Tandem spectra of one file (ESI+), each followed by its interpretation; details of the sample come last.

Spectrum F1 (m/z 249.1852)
(69.0707, 20) "C5H9+" | (81.0707, 27) "C6H9+"
(93.0706, 24) "C7H9+" | (95.0862, 39) "C7H11+"
(105.0704, 21) "C8H9+" | (107.0860, 33) "C8H11+"
(109.1016, 33) "C8H13+" | (119.0859, 35) "C9H11+"
(121.1015, 37) | (123.0807, 23)
(133.1013, 36) | (135.1170, 19) "C10H15+"
(137.0961, 19) "C9H13O+" | (147.1170, 33) "C11H15+"
(161.0963, 29) "C11H13O+ (loss of C5H12O)" | (161.1325, 25) "C12H17+ (loss of C4H8O2)"
(171.1169, 21) "C13H15+ (loss of C3H10O2)" | (173.1328, 19) "C13H17+ (loss of C3H8O2)"
(175.1118, 33) "C12H15O+ (loss of C4H10O)" | (175.1483, 23) "C13H19+ (loss of C3H6O2)"
(189.0912, 17) | (189.1275, 49) "C13H17O+ (loss of C3H8O)"
(189.1638, 25) "C14H21+ (loss of C2H4O2)" | (191.1430, 27) "C13H19O+ (loss of C3H6O)"
(217.1224, 43) | (231.1383, 19)
(231.1743, 25) "C16H23O+ (loss of H2O)" | (249.1853, 100) "precursor"
Interpretation: Composition C16H25O2+; not identified further. (p = 1.00). RT 10.9 min.

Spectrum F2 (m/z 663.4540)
(55.0296, 4) | (57.0709, 14)
(81.0706, 4) | (89.0605, 3)
(95.0862, 5) | (97.0654, 5)
(107.0861, 3) | (109.1015, 3)
(121.1015, 3) | (123.0808, 6)
(327.0777, 18) | (383.1407, 37) "C22H24O4P+"
(384.1441, 4) | (439.2035, 59) "C26H32O4P+"
(440.2074, 9) | (495.2663, 100) "C30H40O4P+"
(496.2698, 18) | (551.3291, 46) "C34H48O4P+"
(552.3319, 10) | (607.3910, 37) "C38H56O4P+ (loss of C4H8)"
(608.3952, 7) | (663.4540, 15) "precursor"
Interpretation: Tentative: Tris(2,4-di-tert-butylphenyl)phosphate (C42H63O4P, [M+H]+), c1cc(OP(=O)(Oc2ccc(C(C)(C)C)cc2C(C)(C)C)Oc2ccc(C(C)(C)C)cc2C(C)(C)C)c(C(C)(C)C)cc1C(C)(C)C, or a close isomer. (Organic phosphoric acids and derivatives). RT 10.9 min.

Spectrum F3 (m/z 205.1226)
(67.0551, 7) "C5H7+" | (81.0706, 12) "C6H9+"
(91.0548, 9) "C7H7+" | (93.0705, 10) "C7H9+"
(95.0861, 11) "C7H11+" | (105.0704, 9) "C8H9+"
(107.0860, 14) "C8H11+ (loss of C5H6O2)" | (109.1016, 6) "C8H13+ (loss of C5H4O2)"
(113.9640, 18) | (117.0702, 9) "C9H9+ (loss of C4H8O2)"
(119.0858, 10) "C9H11+ (loss of C4H6O2)" | (121.1014, 14)
(131.0857, 14) "C10H11+ (loss of C3H6O2)" | (131.9743, 14)
(133.1013, 7) | (135.1169, 13) "C10H15+ (loss of C3H2O2)"
(145.1012, 48) "C11H13+ (loss of C2H4O2)" | (147.1169, 7) "C11H15+ (loss of C2H2O2)"
(149.0234, 6) | (149.0961, 6) "C10H13O+ (loss of C3H4O)"
(149.1326, 11) "C11H17+ (loss of C2O2)" | (159.1168, 32) "C12H15+ (loss of CH2O2)"
(163.1118, 15) "C11H15O+ (loss of C2H2O)" | (169.1012, 8) "C13H13+ (loss of 2 H2O)"
(177.1274, 23) "C12H17O+ (loss of CO)" | (187.1117, 25) "C13H15O+ (loss of H2O)"
(187.1475, 7) | (205.1223, 100) "precursor"
Interpretation: Composition C13H17O2+; not identified further. (p = 1.00). RT 10.7 min.

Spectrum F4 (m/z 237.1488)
(57.0708, 24) "C4H9+" | (67.0551, 23) "C5H7+"
(69.0707, 37) "C5H9+" | (81.0707, 33) "C6H9+"
(83.0863, 24) "C6H11+" | (93.0705, 27) "C7H9+"
(95.0861, 51) "C7H11+" | (107.0860, 40) "C8H11+"
(109.1017, 39) "C8H13+" | (111.0445, 100) "C6H7O2+"
(113.0237, 85) "C5H5O3+" | (121.1015, 41)
(123.0807, 25) | (125.0600, 41) "C7H9O2+"
(135.1169, 27) "C10H15+" | (137.0962, 30) "C9H13O+"
(139.0754, 26) "C8H11O2+ (loss of C6H10O)" | (153.0910, 49) "C9H13O2+ (loss of C5H8O)"
(159.1169, 29) "C12H15+ (loss of C2H6O3)" | (163.1116, 22) "C11H15O+ (loss of C3H6O2)"
(177.0912, 20) "C11H13O2+ (loss of C3H8O)" | (177.1274, 38) "C12H17O+ (loss of C2H4O2)"
(179.1067, 27) "C11H15O2+ (loss of C3H6O)" | (191.1429, 23) "C13H19O+ (loss of CH2O2)"
(205.1223, 23) "C13H17O2+ (loss of CH4O)" | (209.1169, 30)
(219.1382, 25) "C14H19O2+ (loss of H2O)" | (237.1487, 81) "precursor"
Interpretation: Composition C14H21O3+; not identified further. (p = 1.00). RT 10.8 min.

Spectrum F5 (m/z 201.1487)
(57.0345, 100) "C3H5O+" | (57.0708, 46) "C4H9+"
(67.0552, 33) "C5H7+" | (69.0707, 23) "C5H9+"
(71.0500, 27) "C4H7O+" | (74.0608, 20)
(81.0706, 95) "C6H9+" | (83.0863, 24) "C6H11+"
(88.0764, 91) | (93.0706, 28) "C7H9+"
(95.0862, 89) "C7H11+" | (97.1017, 21) "C7H13+"
(102.0919, 44) | (105.0701, 23) "C8H9+ (loss of C3H12O3)"
(107.0858, 23) "C8H11+ (loss of C3H10O3)" | (119.0858, 20) "C9H11+ (loss of C2H10O3)"
(130.1593, 21) | (131.0857, 21) "C10H11+ (loss of CH10O3)"
(137.1326, 76) "C10H17+ (loss of CH2O2 + H2O)" | (144.1391, 22)
(145.1011, 45) | (147.1168, 47) "C11H15+ (loss of 3 H2O)"
(159.0802, 18) | (159.1169, 65)
(173.0966, 29) | (173.1322, 31)
(186.1040, 78) | (201.1474, 100) "precursor"
Interpretation: Likely formula C11H20O3 ([M+H]+, ion C11H21O3+). (p = 0.94). RT 10.7 min.

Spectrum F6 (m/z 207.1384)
(67.0553, 13) "C5H7+" | (69.0708, 12) "C5H9+"
(81.0708, 37) "C6H9+" | (91.0550, 14) "C7H7+"
(93.0707, 17) "C7H9+" | (95.0863, 43) "C7H11+"
(105.0706, 33) "C8H9+" | (107.0862, 22) "C8H11+"
(109.0654, 14) "C7H9O+ (loss of C6H10O)" | (109.1019, 27) "C8H13+ (loss of C5H6O2)"
(119.0861, 46) "C9H11+ (loss of C4H8O2)" | (121.1017, 24)
(123.0810, 29) | (123.1173, 17) "C9H15+ (loss of C4H4O2)"
(133.1016, 41) | (137.0965, 13) "C9H13O+ (loss of C4H6O)"
(147.0808, 19) "C10H11O+ (loss of C3H8O)" | (147.1172, 36) "C11H15+ (loss of C2H4O2)"
(149.0965, 21) "C10H13O+ (loss of C3H6O)" | (151.0758, 12) "C9H11O2+ (loss of C4H8)"
(161.0967, 11) "C11H13O+ (loss of C2H6O)" | (161.1329, 80) "C12H17+ (loss of CH2O2)"
(165.0915, 13) "C10H13O2+ (loss of C3H6)" | (165.1277, 17) "C11H17O+ (loss of C2H2O)"
(179.1434, 77) "C12H19O+ (loss of CO)" | (189.1279, 30) "C13H17O+ (loss of H2O)"
(189.1642, 13) | (207.1382, 100) "precursor"
Interpretation: Composition C13H19O2+; not identified further. (p = 1.00). RT 10.8 min.

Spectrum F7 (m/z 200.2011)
(57.0345, 2) "C3H5O+" | (57.0709, 6) "C4H9+"
(67.0551, 2) "C5H7+" | (69.0708, 3) "C5H9+"
(71.0501, 2) "C4H7O+" | (71.0864, 2) "C5H11+"
(74.0609, 2) "C3H8NO+" | (74.0973, 2) "C4H12N+"
(81.0708, 4) "C6H9+" | (83.0863, 2) "C6H11+"
(88.0765, 11) "C4H10NO+" | (93.0707, 2) "C7H9+"
(95.0863, 5) "C7H11+" | (97.1019, 1) "C7H13+"
(102.0919, 6) "C5H12NO+ (loss of C7H14)" | (116.1075, 2) "C6H14NO+ (loss of C6H12)"
(121.1014, 2) | (130.1592, 2) "C8H20N+ (loss of C4H6O)"
(137.1325, 2) "C10H17+ (loss of C2H9NO)" | (144.1388, 2) "C8H18NO+ (loss of C4H8)"
(145.1013, 3) | (157.1015, 2)
(158.1542, 2) "C9H20NO+ (loss of C3H6)" | (159.1172, 4)
(173.0966, 3) | (173.1323, 2)
(186.1041, 2) | (200.2011, 100) "precursor"
Interpretation: Likely formula C12H25NO ([M+H]+, ion C12H26NO+). (p = 0.96). RT 10.9 min.
Possible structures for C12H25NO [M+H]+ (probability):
- Dodecanamide, CCCCCCCCCCCC(N)=O, p=28%
- N,N-Dimethyldecanamide, CCCCCCCCCC(=O)N(C)C, p=8%
- none of these, p=64%

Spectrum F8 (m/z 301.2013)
(67.0551, 18) "C5H7+" | (69.0707, 10) "C5H9+"
(81.0706, 37) "C6H9+" | (83.0863, 9) "C6H11+"
(93.0705, 12) "C7H9+" | (95.0861, 43) "C7H11+"
(97.0655, 9) "C6H9O+" | (105.0704, 7) "C8H9+"
(107.0860, 20) "C8H11+" | (109.1016, 20) "C8H13+"
(111.0809, 10) "C7H11O+" | (119.0858, 9) "C9H11+"
(121.1014, 10) | (125.0599, 15) "C7H9O2+"
(131.0857, 16) "C10H11+" | (133.1013, 10)
(139.0754, 12) "C8H11O2+" | (147.1170, 11) "C11H15+"
(149.1326, 20) "C11H17+" | (163.1483, 8) "C12H19+"
(173.1326, 100) "C13H17+" | (174.1359, 9)
(175.1480, 10) "C13H19+" | (191.1431, 78) "C13H19O+"
(219.1381, 10) "C14H19O2+ (loss of C2H10O3)" | (223.1691, 40) "C14H23O2+ (loss of C2H6O3)"
(237.1478, 8) | (253.1799, 20) "C15H25O3+ (loss of CH4O2)"
Interpretation: Likely formula C16H28O5 ([M+H]+, ion C16H29O5+). (p = 0.95). RT 10.7 min.

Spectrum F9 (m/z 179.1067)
(67.0551, 10) "C5H7+" | (69.0707, 6) "C5H9+"
(81.0707, 19) "C6H9+ (loss of C5H6O2)" | (91.0548, 12) "C7H7+ (loss of C4H8O2)"
(93.0705, 14) "C7H9+ (loss of C4H6O2)" | (95.0497, 8) "C6H7O+ (loss of C5H8O)"
(95.0861, 31) "C7H11+ (loss of C4H4O2)" | (105.0704, 19) "C8H9+ (loss of C3H6O2)"
(107.0860, 13) "C8H11+ (loss of C3H4O2)" | (109.0652, 14) "C7H9O+ (loss of C4H6O)"
(109.1016, 24) "C8H13+ (loss of C3H2O2)" | (119.0859, 38) "C9H11+ (loss of C2H4O2)"
(121.0651, 9) "C8H9O+ (loss of C3H6O)" | (121.1015, 29)
(123.0808, 18) | (123.1171, 11) "C9H15+ (loss of C2O2)"
(133.1013, 35) | (135.1169, 11) "C10H15+ (loss of CO2)"
(136.0886, 8) | (137.0599, 11) "C8H9O2+ (loss of C3H6)"
(137.0962, 80) "C9H13O+ (loss of C2H2O)" | (137.1323, 6)
(150.0268, 14) | (151.1118, 25) "C10H15O+ (loss of CO)"
(161.0962, 29) "C11H13O+ (loss of H2O)" | (161.1326, 20)
(162.1268, 6) | (179.1067, 100) "precursor"
Interpretation: Composition C11H15O2+; not identified further. Likely class: Organooxygen compounds. Possibly formed in the source. (p = 1.00). RT 10.8 min.

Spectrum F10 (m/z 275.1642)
(81.0706, 20) "C6H9+" | (93.0705, 18) "C7H9+"
(95.0861, 22) "C7H11+" | (107.0860, 21) "C8H11+"
(109.0652, 13) "C7H9O+" | (109.1016, 19) "C8H13+"
(119.0858, 22) "C9H11+" | (121.1015, 21)
(123.0808, 16) | (133.1015, 29)
(135.0804, 16) "C9H11O+" | (145.1012, 19) "C11H13+"
(147.1168, 13) "C11H15+" | (149.0598, 18) "C9H9O2+"
(149.0963, 14) "C10H13O+" | (159.1169, 21) "C12H15+"
(173.0961, 15) "C12H13O+" | (173.1326, 18) "C13H17+"
(175.1120, 13) "C12H15O+" | (187.1119, 17) "C13H15O+ (loss of C4H8O2)"
(201.0914, 14) "C13H13O2+ (loss of C4H10O)" | (201.1275, 21) "C14H17O+ (loss of C3H6O2)"
(215.1066, 26) "C14H15O2+ (loss of C3H8O)" | (215.1430, 32) "C15H19O+ (loss of C2H4O2)"
(229.1588, 19) "C16H21O+ (loss of CH2O2)" | (243.1376, 16)
(257.1539, 28) "C17H21O2+ (loss of H2O)" | (275.1646, 100) "precursor"
Interpretation: Composition C17H23O3+; not identified further. (p = 1.00). RT 10.8 min.

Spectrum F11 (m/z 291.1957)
(57.0709, 29) "C4H9+" | (69.0708, 25) "C5H9+"
(71.0864, 22) "C5H11+" | (81.0707, 34) "C6H9+"
(89.0605, 54) | (93.0706, 25) "C7H9+"
(95.0862, 42) "C7H11+" | (107.0861, 34) "C8H11+"
(109.0652, 28) "C7H9O+" | (109.1017, 59) "C8H13+"
(119.0861, 25) "C9H11+" | (121.1016, 37)
(123.0808, 33) | (123.1172, 25) "C9H15+"
(133.1014, 27) | (135.1170, 21) "C10H15+"
(137.0962, 20) "C9H13O+" | (149.0963, 21) "C10H13O+"
(151.0967, 21) | (163.1120, 18) "C11H15O+"
(171.1169, 23) "C13H15+" | (217.1227, 27) "C14H17O2+ (loss of C4H10O)"
(219.1381, 23) "C14H19O2+ (loss of C4H8O)" | (231.1383, 33) "C15H19O2+ (loss of C3H8O)"
(249.1851, 55) "C16H25O2+ (loss of C2H2O)" | (259.1329, 20)
(273.1851, 29) "C18H25O2+ (loss of H2O)" | (291.1959, 100) "precursor"
Interpretation: Composition C18H27O3+; not identified further. (p = 1.00). RT 10.8 min.

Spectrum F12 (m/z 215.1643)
(57.0345, 80) "C3H5O+" | (57.0708, 33) "C4H9+"
(67.0551, 27) "C5H7+" | (69.0708, 19) "C5H9+"
(71.0500, 25) "C4H7O+" | (71.0863, 18) "C5H11+"
(81.0706, 100) "C6H9+" | (83.0864, 18) "C6H11+"
(93.0705, 21) "C7H9+" | (95.0861, 80) "C7H11+"
(97.0654, 24) "C6H9O+" | (102.0014, 47)
(105.0704, 19) "C8H9+" | (119.0860, 18) "C9H11+ (loss of C3H12O3)"
(121.0287, 31) | (123.0808, 39)
(123.1171, 18) "C9H15+ (loss of C3H8O3)" | (137.1326, 89) "C10H17+ (loss of C2H6O3)"
(145.1013, 21) "C11H13+ (loss of CH10O3)" | (147.1169, 46) "C11H15+ (loss of CH8O3)"
(151.9376, 39) | (159.1169, 26)
(165.1278, 21) "C11H17O+ (loss of CH6O2)" | (169.1016, 19)
(173.0965, 27) | (173.1326, 25)
(187.1118, 34) | (201.1486, 58) "C11H21O3+ (loss of CH2)"
Interpretation: Likely formula C12H22O3 ([M+H]+, ion C12H23O3+). (p = 0.98). RT 10.8 min.

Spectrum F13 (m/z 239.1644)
(57.0709, 28) "C4H9+" | (69.0708, 33) "C5H9+"
(81.0707, 51) "C6H9+" | (83.0864, 30) "C6H11+"
(89.0605, 31) | (93.0705, 24) "C7H9+"
(95.0862, 63) "C7H11+" | (97.0655, 24) "C6H9O+"
(105.0704, 24) "C8H9+" | (107.0861, 29) "C8H11+"
(109.0654, 26) "C7H9O+" | (109.1017, 47) "C8H13+"
(119.0860, 41) "C9H11+" | (121.1016, 29)
(123.0808, 70) | (123.1171, 23) "C9H15+"
(133.1013, 29) | (137.0963, 31) "C9H13O+"
(161.1326, 52) "C12H17+ (loss of C2H6O3)" | (165.0912, 35) "C10H13O2+ (loss of C4H10O)"
(165.1278, 22) "C11H17O+ (loss of C3H6O2)" | (175.1483, 34) "C13H19+ (loss of CH2O2 + H2O)"
(179.1433, 57) "C12H19O+ (loss of C2H4O2)" | (193.1590, 27) "C13H21O+ (loss of CH2O2)"
(197.1537, 35) "C12H21O2+ (loss of C2H2O)" | (207.1382, 67) "C13H19O2+ (loss of CH4O)"
(221.1538, 92) "C14H21O2+ (loss of H2O)" | (239.1637, 100) "precursor"
Interpretation: Composition C14H23O3+; not identified further. (p = 1.00). RT 10.8 min.

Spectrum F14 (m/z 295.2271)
(57.0709, 53) "C4H9+" | (67.0552, 30) "C5H7+"
(69.0708, 55) "C5H9+" | (81.0707, 47) "C6H9+"
(83.0864, 43) "C6H11+" | (85.0656, 21) "C5H9O+"
(93.0706, 31) "C7H9+" | (95.0862, 72) "C7H11+"
(97.0655, 27) "C6H9O+" | (97.1019, 23) "C7H13+"
(107.0861, 49) "C8H11+" | (109.0654, 21) "C7H9O+"
(109.1018, 100) "C8H13+" | (111.0810, 22) "C7H11O+"
(119.0860, 31) "C9H11+" | (121.1016, 53)
(123.0809, 50) | (123.1173, 42) "C9H15+"
(125.0965, 21) "C8H13O+" | (127.1121, 19) "C8H15O+"
(133.1015, 24) | (135.1171, 40) "C10H15+"
(137.0964, 37) "C9H13O+" | (147.1171, 21) "C11H15+"
(149.1327, 78) "C11H17+" | (161.1328, 23) "C12H17+"
(277.2168, 36) "C18H29O2+ (loss of H2O)" | (295.2268, 71) "precursor"
Interpretation: Composition C18H31O3+; not identified further. (p = 1.00). RT 10.9 min.

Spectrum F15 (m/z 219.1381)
(81.0707, 6) "C6H9+" | (93.0704, 8) "C7H9+"
(95.0861, 11) "C7H11+" | (105.0702, 9) "C8H9+"
(107.0860, 11) "C8H11+" | (117.0703, 6) "C9H9+"
(119.0858, 14) "C9H11+" | (121.1014, 13)
(123.0807, 15) | (131.0857, 24) "C10H11+ (loss of C4H8O2)"
(133.1013, 10) | (135.0804, 8) "C9H11O+ (loss of C5H8O)"
(135.1169, 10) "C10H15+ (loss of C4H4O2)" | (145.1012, 28) "C11H13+ (loss of C3H6O2)"
(149.0962, 7) "C10H13O+ (loss of C4H6O)" | (149.1326, 6) "C11H17+ (loss of C3H2O2)"
(159.0805, 11) "C11H11O+ (loss of C3H8O)" | (159.1169, 31) "C12H15+ (loss of C2H4O2)"
(161.0962, 9) "C11H13O+ (loss of C3H6O)" | (161.1324, 8) "C12H17+ (loss of C2H2O2)"
(163.0753, 6) "C10H11O2+ (loss of C4H8)" | (173.1326, 74) "C13H17+ (loss of CH2O2)"
(174.1360, 7) | (177.0908, 12) "C11H13O2+ (loss of C3H6)"
(177.1274, 14) "C12H17O+ (loss of C2H2O)" | (191.1429, 23) "C13H19O+ (loss of CO)"
(201.1274, 19) "C14H17O+ (loss of H2O)" | (219.1378, 100) "precursor"
Interpretation: Composition C14H19O2+; not identified further. (p = 1.00). RT 10.7 min.

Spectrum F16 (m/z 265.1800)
(57.0709, 31) "C4H9+" | (69.0708, 23) "C5H9+"
(81.0706, 11) "C6H9+" | (83.0863, 8) "C6H11+"
(93.0705, 8) "C7H9+" | (95.0498, 6) "C6H7O+"
(95.0861, 17) "C7H11+" | (107.0860, 12) "C8H11+"
(109.0652, 6) "C7H9O+" | (109.1016, 16) "C8H13+"
(119.0858, 8) "C9H11+" | (121.1015, 14)
(123.0808, 11) | (123.1170, 9) "C9H15+"
(135.0807, 7) "C9H11O+" | (135.1170, 8) "C10H15+"
(137.0962, 11) "C9H13O+" | (145.1012, 8) "C11H13+"
(149.0963, 10) "C10H13O+" | (163.1119, 8) "C11H15O+"
(191.1066, 10) "C12H15O2+ (loss of C4H10O)" | (191.1432, 6) "C13H19O+ (loss of C3H6O2)"
(205.1226, 7) "C13H17O2+ (loss of C3H8O)" | (205.1586, 10) "C14H21O+ (loss of C2H4O2)"
(209.1171, 14) "C12H17O3+ (loss of C4H8)" | (233.1532, 11)
(247.1693, 11) "C16H23O2+ (loss of H2O)" | (265.1800, 100) "precursor"
Interpretation: Composition C16H25O3+; not identified further. (p = 0.99). RT 10.9 min.

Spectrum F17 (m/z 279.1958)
(57.0708, 15) "C4H9+" | (67.0551, 3) "C5H7+"
(69.0708, 7) "C5H9+" | (81.0706, 5) "C6H9+"
(83.0862, 3) "C6H11+" | (93.0706, 2) "C7H9+"
(95.0861, 6) "C7H11+" | (107.0860, 3) "C8H11+"
(109.1016, 7) "C8H13+" | (119.0858, 3) "C9H11+"
(121.1014, 5) | (123.0808, 3)
(123.1172, 3) "C9H15+" | (133.1016, 3)
(135.1173, 3) "C10H15+" | (137.0960, 2) "C9H13O+"
(149.0235, 4) | (149.0962, 6) "C10H13O+"
(149.1327, 2) "C11H17+" | (163.1118, 4) "C11H15O+"
(191.1067, 6) "C12H15O2+ (loss of C5H12O)" | (205.1587, 4) "C14H21O+ (loss of C3H6O2)"
(219.1382, 3) "C14H19O2+ (loss of C3H8O)" | (219.1740, 5)
(223.1329, 6) "C13H19O3+ (loss of C4H8)" | (247.1701, 3) "C16H23O2+ (loss of CH4O)"
(264.1720, 3) "C16H24O3+•" | (279.1956, 100) "precursor"
Interpretation: Composition C17H27O3+; not identified further. (p = 1.00). RT 10.8 min.

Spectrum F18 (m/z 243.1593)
(69.0707, 38) "C5H9+" | (81.0706, 63) "C6H9+"
(83.0863, 38) "C6H11+" | (91.0548, 28) "C7H7+"
(93.0704, 30) "C7H9+" | (95.0862, 84) "C7H11+"
(97.0654, 46) "C6H9O+" | (105.0340, 29) "C7H5O+"
(105.0704, 35) "C8H9+" | (107.0861, 35) "C8H11+"
(109.0652, 27) "C7H9O+" | (109.1015, 34) "C8H13+"
(119.0858, 50) "C9H11+" | (121.1015, 33)
(123.0807, 40) | (123.1171, 28) "C9H15+"
(133.1013, 46) | (147.1169, 31) "C11H15+ (loss of C2H8O4)"
(161.1326, 100) "C12H17+ (loss of CH6O4)" | (168.1465, 34)
(171.1169, 36) "C13H15+ (loss of H8O4)" | (179.1429, 60) "C12H19O+ (loss of CH2O2 + H2O)"
(183.1166, 37) | (189.1275, 51) "C13H17O+ (loss of 3 H2O)"
(197.1322, 32) | (201.1278, 27)
(201.2043, 98) | (243.1584, 80) "precursor"
Interpretation: Likely formula C13H22O4 ([M+H]+, ion C13H23O4+). (p = 0.93). RT 10.7 min.

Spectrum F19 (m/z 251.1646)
(57.0709, 17) "C4H9+" | (67.0552, 14) "C5H7+"
(69.0709, 19) "C5H9+" | (81.0707, 27) "C6H9+"
(93.0706, 20) "C7H9+" | (95.0863, 34) "C7H11+"
(98.9848, 33) | (107.0861, 27) "C8H11+"
(109.1018, 28) "C8H13+" | (119.0860, 20) "C9H11+"
(121.1016, 32) | (123.0809, 26)
(123.1172, 19) "C9H15+" | (131.0858, 18) "C10H11+"
(133.1014, 15) | (135.0807, 16) "C9H11O+"
(135.1170, 21) "C10H15+" | (137.0963, 14) "C9H13O+"
(145.1013, 19) "C11H13+" | (147.1170, 14) "C11H15+"
(149.0964, 17) "C10H13O+" | (173.1328, 61) "C13H17+ (loss of C2H6O3)"
(177.1276, 15) "C12H17O+ (loss of C3H6O2)" | (191.1068, 14) "C12H15O2+ (loss of C3H8O)"
(191.1432, 45) "C13H19O+ (loss of C2H4O2)" | (219.1381, 100) "C14H19O2+ (loss of CH4O)"
(233.1541, 16) "C15H21O2+ (loss of H2O)" | (251.1645, 52) "precursor"
Interpretation: Composition C15H23O3+; not identified further. (p = 1.00). RT 10.9 min.

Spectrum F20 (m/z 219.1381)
(81.0706, 7) "C6H9+" | (93.0705, 9) "C7H9+"
(95.0862, 13) "C7H11+" | (105.0704, 9) "C8H9+"
(107.0861, 14) "C8H11+" | (119.0858, 15) "C9H11+"
(121.1015, 14) | (123.0808, 13)
(131.0858, 17) "C10H11+ (loss of C4H8O2)" | (133.1013, 11)
(135.0807, 9) "C9H11O+ (loss of C5H8O)" | (135.1172, 9) "C10H15+ (loss of C4H4O2)"
(137.0962, 8) "C9H13O+ (loss of C5H6O)" | (145.1013, 21) "C11H13+ (loss of C3H6O2)"
(149.0961, 15) "C10H13O+ (loss of C4H6O)" | (159.0808, 12) "C11H11O+ (loss of C3H8O)"
(159.1170, 36) "C12H15+ (loss of C2H4O2)" | (161.0964, 11) "C11H13O+ (loss of C3H6O)"
(161.1327, 10) "C12H17+ (loss of C2H2O2)" | (163.1119, 7) "C11H15O+ (loss of C3H4O)"
(173.0966, 7) "C12H13O+ (loss of C2H6O)" | (173.1327, 36) "C13H17+ (loss of CH2O2)"
(177.0913, 12) "C11H13O2+ (loss of C3H6)" | (177.1275, 38) "C12H17O+ (loss of C2H2O)"
(191.1069, 8) "C12H15O2+ (loss of C2H4)" | (191.1431, 15) "C13H19O+ (loss of CO)"
(201.1276, 23) "C14H17O+ (loss of H2O)" | (219.1380, 100) "precursor"
Interpretation: Composition C14H19O2+; not identified further. (p = 1.00). RT 10.9 min.

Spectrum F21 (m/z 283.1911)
(57.0709, 38) "C4H9+" | (69.0709, 31) "C5H9+"
(71.0864, 60) "C5H11+" | (81.0707, 24) "C6H9+"
(83.0863, 27) "C6H11+" | (85.1020, 33) "C6H13+"
(93.0705, 19) "C7H9+" | (95.0862, 73) "C7H11+"
(97.1018, 19) "C7H13+" | (107.0861, 41) "C8H11+"
(109.1017, 100) "C8H13+" | (121.1016, 36)
(123.1172, 67) "C9H15+" | (135.0807, 29) "C9H11O+"
(135.1171, 23) "C10H15+" | (139.0756, 32) "C8H11O2+"
(151.1485, 23) "C11H19+" | (153.0912, 26) "C9H13O2+"
(163.1483, 49) "C12H19+" | (165.1639, 58) "C12H21+"
(181.0860, 20) "C10H13O3+" | (181.1588, 19) "C12H21O+"
(191.1437, 20) "C13H19O+ (loss of C3H8O3)" | (205.1589, 31) "C14H21O+ (loss of C2H6O3)"
(209.1537, 57) "C13H21O2+ (loss of C3H6O2)" | (233.1539, 34) "C15H21O2+ (loss of CH6O2)"
(251.1646, 24) "C15H23O3+ (loss of CH4O)" | (283.1922, 68) "precursor"
Interpretation: Composition C16H27O4+; not identified further. (p = 0.99). RT 10.8 min.

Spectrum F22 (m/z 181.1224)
(67.0544, 4) "C5H7+" | (69.0700, 6) "C5H9+"
(79.0551, 6) "C6H7+" | (81.0708, 8) "C6H9+"
(83.0501, 4) "C5H7O+ (loss of C6H10O)" | (83.0865, 6) "C6H11+ (loss of C5H6O2)"
(93.0707, 14) "C7H9+ (loss of C4H8O2)" | (95.0864, 10) "C7H11+ (loss of C4H6O2)"
(97.0656, 6) "C6H9O+ (loss of C5H8O)" | (98.9849, 6)
(107.0862, 19) "C8H11+ (loss of C3H6O2)" | (109.1018, 4) "C8H13+ (loss of C3H4O2)"
(111.0811, 5) "C7H11O+ (loss of C4H6O)" | (116.9725, 11)
(121.0654, 8) "C8H9O+ (loss of C3H8O)" | (121.1017, 27)
(123.0810, 40) | (123.1172, 5) "C9H15+ (loss of C2H2O2)"
(125.0603, 6) "C7H9O2+ (loss of C4H8)" | (135.0808, 7) "C9H11O+ (loss of C2H6O)"
(135.1172, 10) "C10H15+ (loss of CH2O2)" | (139.0758, 9) "C8H11O2+ (loss of C3H6)"
(139.1121, 5) "C9H15O+ (loss of C2H2O)" | (139.9883, 5)
(163.0757, 4) | (163.1121, 8) "C11H15O+ (loss of H2O)"
(163.1485, 7) | (181.1227, 100) "precursor"
Interpretation: Composition C11H17O2+; not identified further. Possibly formed in the source. (p = 1.00). RT 10.8 min.

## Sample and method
Listed for the study as a whole: Synechococcus, environmental samples
Mass spectrometer: Q Exactive
Run details: material: marine DOM; method: Neg mode, MS1
Dataset: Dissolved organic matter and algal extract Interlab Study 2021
